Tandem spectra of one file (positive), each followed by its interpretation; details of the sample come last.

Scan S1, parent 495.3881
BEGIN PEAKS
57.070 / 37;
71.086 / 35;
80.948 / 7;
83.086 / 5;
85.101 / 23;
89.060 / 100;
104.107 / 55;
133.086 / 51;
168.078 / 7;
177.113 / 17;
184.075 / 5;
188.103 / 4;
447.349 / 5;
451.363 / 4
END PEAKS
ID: C26H55O8+; most likely C26H54O8 as [M+H]+. No structure assigned. Retention 4.9 min.
Assigned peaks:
  57.070 C4H9+
  71.086 C5H11+
  83.086 C6H11+
  85.101 C6H13+
  89.060 C4H9O2+
  133.086 C6H13O3+
  177.113 C8H17O4+
  451.363 C24H51O7+ loss of C2H4O
Candidates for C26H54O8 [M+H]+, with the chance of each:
  0.50 Dodecylheptaglycol, CCCCCCCCCCCCOCCOCCOCCOCCOCCOCCOCCO
  0.50 none of these

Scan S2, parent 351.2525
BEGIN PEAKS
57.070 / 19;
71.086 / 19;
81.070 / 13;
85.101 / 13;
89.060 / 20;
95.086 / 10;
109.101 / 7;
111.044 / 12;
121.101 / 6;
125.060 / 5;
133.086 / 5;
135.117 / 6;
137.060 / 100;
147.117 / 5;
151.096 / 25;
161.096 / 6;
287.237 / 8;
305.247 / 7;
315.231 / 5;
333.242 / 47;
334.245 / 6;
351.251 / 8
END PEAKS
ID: The ion is C21H35O4+. Retention 4.9 min.
Assigned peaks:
  57.070 C4H9+
  71.086 C5H11+
  81.070 C6H9+
  85.101 C6H13+
  95.086 C7H11+
  109.101 C8H13+
  111.044 C6H7O2+
  121.101 C9H13+
  125.060 C7H9O2+
  135.117 C10H15+
  137.060 C8H9O2+
  147.117 C11H15+
  151.096 C6H15O4+
  161.096 C11H13O+
  287.237 C20H31O+ loss of CH2O2 + H2O
  305.247 C20H33O2+ loss of CH2O2
  315.231 C21H31O2+ loss of 2 H2O
  333.242 C21H33O3+ loss of H2O
  351.251 C21H35O4+ precursor

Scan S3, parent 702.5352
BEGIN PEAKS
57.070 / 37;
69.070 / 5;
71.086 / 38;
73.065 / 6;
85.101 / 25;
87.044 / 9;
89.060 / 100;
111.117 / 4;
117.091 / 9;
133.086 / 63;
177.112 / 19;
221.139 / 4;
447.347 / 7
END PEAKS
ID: C35H76NO12+; most likely C35H72O12 as [M+NH4]+. No structure assigned. Retention 4.8 min.
Assigned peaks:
  57.070 C4H9+
  69.070 C5H9+
  71.086 C5H11+
  73.065 C4H9O+
  85.101 C6H13+
  87.044 C4H7O2+
  89.060 C4H9O2+
  111.117 C8H15+
  117.091 C6H13O2+
  133.086 C6H13O3+
  177.112 C8H17O4+
  221.139 C10H21O5+
Candidates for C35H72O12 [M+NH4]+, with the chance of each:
  0.30 CCCCCCCCCCCCCOCCOCCOCCOCCOCCOCCOCCOCCOCCOCCOCCO
  0.08 CC(C)CCCCCCCCCCOCCOCCOCCOCCOCCOCCOCCOCCOCCOCCOCCO
  0.62 none of these

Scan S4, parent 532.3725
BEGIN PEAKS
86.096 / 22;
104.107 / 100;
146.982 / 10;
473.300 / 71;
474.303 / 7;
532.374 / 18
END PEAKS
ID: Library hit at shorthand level: LPC O-18:0 | C26H56NO6P | [M+Na]+. The spectrum gives chain length, not branching or attachment site. Retention 4.9 min.
Assigned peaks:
  86.096 C5H12N+
  104.107 C5H14NO+
  146.982 C2H5NaO4P+
  473.300 C23H47NaO6P+ loss of C3H9N
  532.374 C26H56NNaO6P+ precursor

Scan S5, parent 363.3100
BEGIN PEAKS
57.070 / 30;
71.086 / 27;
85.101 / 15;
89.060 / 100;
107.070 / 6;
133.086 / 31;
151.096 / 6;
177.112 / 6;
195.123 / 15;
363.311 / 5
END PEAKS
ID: [M+H]+, C20H42O5, C(CCCCCC)CCCCCOCCOCCOCCOCCO, 3,6,9,12-Tetraoxatetracosan-1-ol [level 2] Chain, branch and double-bond positions are not determined. Retention 5.0 min.
Assigned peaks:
  57.070 C4H9+
  71.086 C5H11+
  85.101 C6H13+
  107.070 C4H11O3+
  151.096 C6H15O4+
  195.123 C8H19O5+
  363.311 C20H43O5+ precursor

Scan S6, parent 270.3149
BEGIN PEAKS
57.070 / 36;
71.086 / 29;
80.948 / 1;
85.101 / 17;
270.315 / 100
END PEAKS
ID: The ion is C18H40N+. Likely class: Organonitrogen compounds. Retention 5.0 min.
Assigned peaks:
  57.070 C4H9+
  71.086 C5H11+
  85.101 C6H13+
  270.315 C18H40N+ precursor

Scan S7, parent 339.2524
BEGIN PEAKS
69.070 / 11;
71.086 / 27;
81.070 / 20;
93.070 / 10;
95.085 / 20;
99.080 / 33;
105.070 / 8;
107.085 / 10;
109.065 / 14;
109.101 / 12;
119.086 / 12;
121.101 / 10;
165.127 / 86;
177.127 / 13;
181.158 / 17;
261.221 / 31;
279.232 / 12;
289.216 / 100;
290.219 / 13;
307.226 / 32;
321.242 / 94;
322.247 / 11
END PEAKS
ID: C20H35O4+; most likely C20H34O4 as [M+H]+. No structure assigned. Retention 4.9 min.
Assigned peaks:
  69.070 C5H9+
  71.086 C5H11+
  81.070 C6H9+
  93.070 C7H9+
  95.085 C7H11+
  99.080 C6H11O+
  105.070 C8H9+
  107.085 C8H11+
  109.065 C7H9O+
  109.101 C8H13+
  119.086 C9H11+
  121.101 C9H13+
  165.127 C11H17O+
  177.127 C12H17O+
  181.158 C12H21O+
  261.221 C18H29O+ loss of C2H6O3
  279.232 C18H31O2+ loss of C2H4O2
  289.216 C19H29O2+ loss of CH6O2
  307.226 C19H31O3+ loss of CH4O
  321.242 C20H33O3+ loss of H2O

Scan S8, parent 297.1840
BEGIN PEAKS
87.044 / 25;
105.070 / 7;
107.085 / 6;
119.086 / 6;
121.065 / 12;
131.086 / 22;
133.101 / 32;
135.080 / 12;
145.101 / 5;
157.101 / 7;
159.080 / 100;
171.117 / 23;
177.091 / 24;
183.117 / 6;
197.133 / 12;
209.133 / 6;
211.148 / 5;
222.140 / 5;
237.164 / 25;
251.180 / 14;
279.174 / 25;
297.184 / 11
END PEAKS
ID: C20H25O2+; most likely C20H24O2 as [M+H]+. No structure assigned. Retention 4.9 min.
Assigned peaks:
  87.044 C4H7O2+
  105.070 C8H9+
  107.085 C8H11+
  119.086 C9H11+
  121.065 C8H9O+
  131.086 C10H11+
  133.101 C10H13+
  135.080 C9H11O+
  145.101 C11H13+
  157.101 C12H13+
  159.080 C11H11O+
  171.117 C13H15+
  177.091 C11H13O2+
  183.117 C14H15+
  197.133 C15H17+
  209.133 C16H17+ loss of C4H8O2
  211.148 C16H19+ loss of C4H6O2
  237.164 C18H21+ loss of C2H4O2
  251.180 C19H23+ loss of CH2O2
  279.174 C20H23O+ loss of H2O
  297.184 C20H25O2+ precursor

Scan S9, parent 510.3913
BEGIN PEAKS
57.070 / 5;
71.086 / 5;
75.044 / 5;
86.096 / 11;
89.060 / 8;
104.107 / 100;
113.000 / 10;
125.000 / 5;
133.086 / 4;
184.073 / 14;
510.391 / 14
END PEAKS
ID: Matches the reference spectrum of LPC O-18:0: C26H56NO6P, ion [M+H]+. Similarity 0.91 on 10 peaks. Retention 5.0 min.
Assigned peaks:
  57.070 C4H9+
  71.086 C5H11+
  75.044 C3H7O2+
  86.096 C5H12N+
  104.107 C5H14NO+
  125.000 C2H6O4P+
  184.073 C5H15NO4P+
  510.391 C26H57NO6P+ precursor

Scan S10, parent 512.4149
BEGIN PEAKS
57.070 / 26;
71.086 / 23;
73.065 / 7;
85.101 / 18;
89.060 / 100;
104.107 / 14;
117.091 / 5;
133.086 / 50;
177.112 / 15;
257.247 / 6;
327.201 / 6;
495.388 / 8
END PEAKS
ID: The ion is C26H58NO8+. Retention 4.9 min.
Assigned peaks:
  57.070 C4H9+
  71.086 C5H11+
  73.065 C4H9O+
  85.101 C6H13+
  89.060 C4H9O2+
  117.091 C6H13O2+
  133.086 C6H13O3+
  177.112 C8H17O4+
  257.247 C16H33O2+
  327.201 C14H31O8+
  495.388 C26H55O8+ loss of NH3

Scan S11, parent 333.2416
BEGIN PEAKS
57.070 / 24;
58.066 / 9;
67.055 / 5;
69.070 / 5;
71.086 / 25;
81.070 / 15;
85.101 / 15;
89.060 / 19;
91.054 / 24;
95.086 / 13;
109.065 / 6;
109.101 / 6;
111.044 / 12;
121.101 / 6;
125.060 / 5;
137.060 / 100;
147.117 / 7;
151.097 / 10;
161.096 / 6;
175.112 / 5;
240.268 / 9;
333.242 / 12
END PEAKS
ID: The ion is C21H33O3+. Retention 4.9 min.
Assigned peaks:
  57.070 C4H9+
  67.055 C5H7+
  69.070 C5H9+
  71.086 C5H11+
  81.070 C6H9+
  85.101 C6H13+
  91.054 C7H7+
  95.086 C7H11+
  109.065 C7H9O+
  109.101 C8H13+
  111.044 C6H7O2+
  121.101 C9H13+
  125.060 C7H9O2+
  137.060 C8H9O2+
  147.117 C11H15+
  161.096 C11H13O+
  175.112 C12H15O+
  333.242 C21H33O3+ precursor

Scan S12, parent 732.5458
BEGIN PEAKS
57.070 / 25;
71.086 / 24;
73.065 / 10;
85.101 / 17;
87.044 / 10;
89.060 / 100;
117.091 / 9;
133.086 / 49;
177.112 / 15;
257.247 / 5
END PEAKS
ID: C36H78NO13+; most likely C36H74O13 as [M+NH4]+. No structure assigned. Likely class: Organooxygen compounds. Retention 4.8 min.
Assigned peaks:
  57.070 C4H9+
  71.086 C5H11+
  73.065 C4H9O+
  85.101 C6H13+
  87.044 C4H7O2+
  89.060 C4H9O2+
  117.091 C6H13O2+
  133.086 C6H13O3+
  177.112 C8H17O4+
  257.247 C16H33O2+
Candidates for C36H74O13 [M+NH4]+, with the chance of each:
  0.46 CCCCCCCCCCCCOCCOCCOCCOCCOCCOCCOCCOCCOCCOCCOCCOCCO
  0.54 none of these

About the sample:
Source given for the study: environmental samples
Acquired on: Q Exactive
Preparation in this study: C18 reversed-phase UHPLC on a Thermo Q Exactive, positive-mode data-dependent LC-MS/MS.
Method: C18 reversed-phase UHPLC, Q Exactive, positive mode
Dataset: EMP 500 Metabolomics
MassIVE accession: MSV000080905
